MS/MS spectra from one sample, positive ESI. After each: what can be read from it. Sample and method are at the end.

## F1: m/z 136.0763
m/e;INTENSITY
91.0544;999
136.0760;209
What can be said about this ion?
Composition C8H10NO+; not identified further. Likely class: Benzene and substituted derivatives. Retention time: 182 s.
Peak formulas, by exact mass: 91.0544 C7H7+ (loss of CH3NO); 136.0760 C8H10NO+ precursor

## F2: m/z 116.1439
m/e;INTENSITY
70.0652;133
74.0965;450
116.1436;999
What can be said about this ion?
Likely formula C7H17N ([M+H]+, ion C7H18N+). Likely class: Organonitrogen compounds. Retention time: 181 s.
Possible structures for C7H17N [M+H]+ (probability): N,N-diethylpropan-2-amine, CCN(CC)C(C)C (0.09); N-methyl-N-propan-2-ylpropan-2-amine, CC(C)N(C)C(C)C (0.08); CCCN(CC)CC (0.06); methanidyl(dipropyl)azanium, [CH2-][NH+](CCC)CCC (0.04); something else (0.73)
Peak formulas, by exact mass: 74.0965 C4H12N+ (loss of C3H6); 116.1436 C7H18N+ precursor

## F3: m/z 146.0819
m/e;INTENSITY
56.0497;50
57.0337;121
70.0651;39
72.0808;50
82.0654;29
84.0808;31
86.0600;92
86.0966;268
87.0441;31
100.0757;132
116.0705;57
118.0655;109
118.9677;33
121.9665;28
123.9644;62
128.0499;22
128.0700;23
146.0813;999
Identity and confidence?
Composition C6H12NO3+; not identified further. Retention time: 180 s.
Peak formulas, by exact mass: 56.0497 C3H6N+ (loss of C3H6O3); 57.0337 C3H5O+ (loss of C3H7NO2); 70.0651 C4H8N+ (loss of C2H4O3); 72.0808 C4H10N+ (loss of C2H2O3); 82.0654 C5H8N+ (loss of CH2O2 + H2O); 84.0808 C5H10N+ (loss of CH2O3); 86.0600 C4H8NO+ (loss of C2H4O2); 87.0441 C4H7O2+ (loss of C2H5NO); 100.0757 C5H10NO+ (loss of CH2O2); 116.0705 C5H10NO2+ (loss of CH2O); 128.0700 C6H10NO2+ (loss of H2O); 146.0813 C6H12NO3+ precursor

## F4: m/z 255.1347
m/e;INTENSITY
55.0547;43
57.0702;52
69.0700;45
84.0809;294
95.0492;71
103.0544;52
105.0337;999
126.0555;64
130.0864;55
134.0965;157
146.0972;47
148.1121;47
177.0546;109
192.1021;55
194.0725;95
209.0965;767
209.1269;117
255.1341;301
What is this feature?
Likely formula C12H18N2O4 ([M+H]+, ion C12H19N2O4+). Likely class: Carboxylic acids and derivatives. Retention time: 183 s.
Peak formulas, by exact mass: 55.0547 C4H7+; 57.0702 C4H9+ (loss of C8H10N2O4); 69.0700 C5H9+ (loss of C7H10N2O4); 84.0809 C5H10N+ (loss of C7H9NO4); 95.0492 C6H7O+ (loss of C6H12N2O3); 103.0544 C8H7+ (loss of C4H12N2O4); 105.0337 C7H5O+ (loss of C5H14N2O3); 126.0555 C6H8NO2+ (loss of C6H11NO2); 130.0864 C6H12NO2+ (loss of C6H7NO2); 134.0965 C9H12N+ (loss of C3H7NO4); 146.0972 C10H12N+ (loss of C2H7NO4); 148.1121 C10H14N+ (loss of C2H5NO4); 177.0546 C10H9O3+ (loss of C2H10N2O); 192.1021 C11H14NO2+ (loss of CH5NO2); 255.1341 C12H19N2O4+ precursor

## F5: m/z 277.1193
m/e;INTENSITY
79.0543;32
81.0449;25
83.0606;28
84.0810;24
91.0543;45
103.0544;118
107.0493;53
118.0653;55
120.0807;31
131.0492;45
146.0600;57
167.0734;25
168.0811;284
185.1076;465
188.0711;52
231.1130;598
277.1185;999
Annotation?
Likely formula C14H16N2O4 ([M+H]+, ion C14H17N2O4+). Likely class: Carboxylic acids and derivatives. Retention time: 182 s.
Possible structures for C14H16N2O4 [M+H]+ (probability): N#CCCC(NC(Cc1ccccc1)C(=O)O)C(=O)O (in silico) (0.09); 2-(1-carboxyethylamino)-3-(1H-indol-3-yl)propanoic acid, CC(NC(Cc1c[nH]c2ccccc12)C(=O)O)C(=O)O (0.04); something else (0.87)
Peak formulas, by exact mass: 79.0543 C6H7+ (loss of C8H10N2O4); 81.0449 C4H5N2+ (loss of C10H12O4); 83.0606 C4H7N2+ (loss of C10H10O4); 84.0810 C5H10N+ (loss of C9H7NO4); 91.0543 C7H7+ (loss of C7H10N2O4); 103.0544 C8H7+ (loss of C6H10N2O4); 107.0493 C7H7O+ (loss of C7H10N2O3); 118.0653 C8H8N+ (loss of C6H9NO4); 120.0807 C8H10N+ (loss of C6H7NO4); 131.0492 C9H7O+ (loss of C5H10N2O3); 146.0600 C9H8NO+ (loss of C5H9NO3); 168.0811 C12H10N+ (loss of C2H7NO4); 185.1076 C12H13N2+ (loss of C2H4O4); 188.0711 C11H10NO2+ (loss of C3H7NO2); 231.1130 C13H15N2O2+ (loss of CH2O2); 277.1185 C14H17N2O4+ precursor

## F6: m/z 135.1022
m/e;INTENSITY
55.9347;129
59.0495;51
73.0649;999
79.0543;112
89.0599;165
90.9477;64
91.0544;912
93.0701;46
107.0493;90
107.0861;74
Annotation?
Composition C6H15O3+; not identified further. Likely class: Organooxygen compounds. May be an in-source fragment. Retention time: 182 s.
Peak formulas, by exact mass: 59.0495 C3H7O+ (loss of C3H8O2); 73.0649 C4H9O+ (loss of C2H6O2); 89.0599 C4H9O2+ (loss of C2H6O)

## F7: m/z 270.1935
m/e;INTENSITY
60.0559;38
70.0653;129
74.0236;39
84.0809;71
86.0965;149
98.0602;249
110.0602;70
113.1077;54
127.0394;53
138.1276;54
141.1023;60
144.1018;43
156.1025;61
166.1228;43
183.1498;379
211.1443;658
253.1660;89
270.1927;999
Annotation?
Likely formula C12H23N5O2 ([M+H]+, ion C12H24N5O2+). Likely class: Carboxylic acids and derivatives. Retention time: 182 s.
Possible structures for C12H23N5O2 [M+H]+ (probability): cyclo(L-Leu-Arg), CC(C)CC1NC(=O)C(CCCNC(=N)N)NC1=O (0.44); CCC(C)C1NC(=O)C(CCCNC(=N)N)NC1=O (in silico) (0.07); something else (0.49)
Peak formulas, by exact mass: 70.0653 C4H8N+; 74.0236 C2H4NO2+ (loss of C10H20N4); 84.0809 C5H10N+ (loss of C7H14N4O2); 86.0965 C5H12N+ (loss of C7H12N4O2); 98.0602 C5H8NO+ (loss of C7H16N4O); 110.0602 C6H8NO+ (loss of C6H16N4O); 113.1077 C6H13N2+ (loss of C6H11N3O2); 138.1276 C9H16N+ (loss of C3H8N4O2); 141.1023 C7H13N2O+ (loss of C5H11N3O); 144.1018 C7H14NO2+ (loss of C5H10N4); 156.1025 C8H14NO2+ (loss of C4H10N4); 166.1228 C10H16NO+ (loss of C2H8N4O); 183.1498 C10H19N2O+ (loss of C2H5N3O); 211.1443 C11H19N2O2+ (loss of CH5N3); 253.1660 C12H21N4O2+ (loss of NH3); 270.1927 C12H24N5O2+ precursor

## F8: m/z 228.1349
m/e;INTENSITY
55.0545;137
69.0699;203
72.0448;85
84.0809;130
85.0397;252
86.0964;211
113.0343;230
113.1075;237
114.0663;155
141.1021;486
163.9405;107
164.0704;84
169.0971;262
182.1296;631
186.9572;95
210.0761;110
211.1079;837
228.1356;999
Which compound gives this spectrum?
Tentative composition C10H18N3O3+. Likely class: Carboxylic acids and derivatives. Retention time: 180 s.
Peak formulas, by exact mass: 55.0545 C4H7+ (loss of C6H11N3O3); 69.0699 C5H9+ (loss of C5H9N3O3); 72.0448 C3H6NO+ (loss of C7H12N2O2); 84.0809 C5H10N+ (loss of C5H8N2O3); 85.0397 C3H5N2O+ (loss of C7H13NO2); 86.0964 C5H12N+ (loss of C5H6N2O3); 113.0343 C4H5N2O2+ (loss of C6H13NO); 113.1075 C6H13N2+ (loss of C4H5NO3); 114.0663 C4H8N3O+ (loss of C6H10O2); 141.1021 C7H13N2O+ (loss of C3H5NO2); 164.0704 C9H10NO2+ (loss of CH8N2O); 169.0971 C8H13N2O2+ (loss of C2H5NO); 182.1296 C9H16N3O+ (loss of CH2O2); 211.1079 C10H15N2O3+ (loss of NH3); 228.1356 C10H18N3O3+ precursor

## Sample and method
Source: Mus musculus
MS platform: Q Exactive
Material: feces
Method: Q Exactive
Strain: C57BL/6J
Dataset: Hyperglycemic Gut Antibiotic Resilience
Tags: amoxicillin, streptozotocin, mice, hyperglycemia
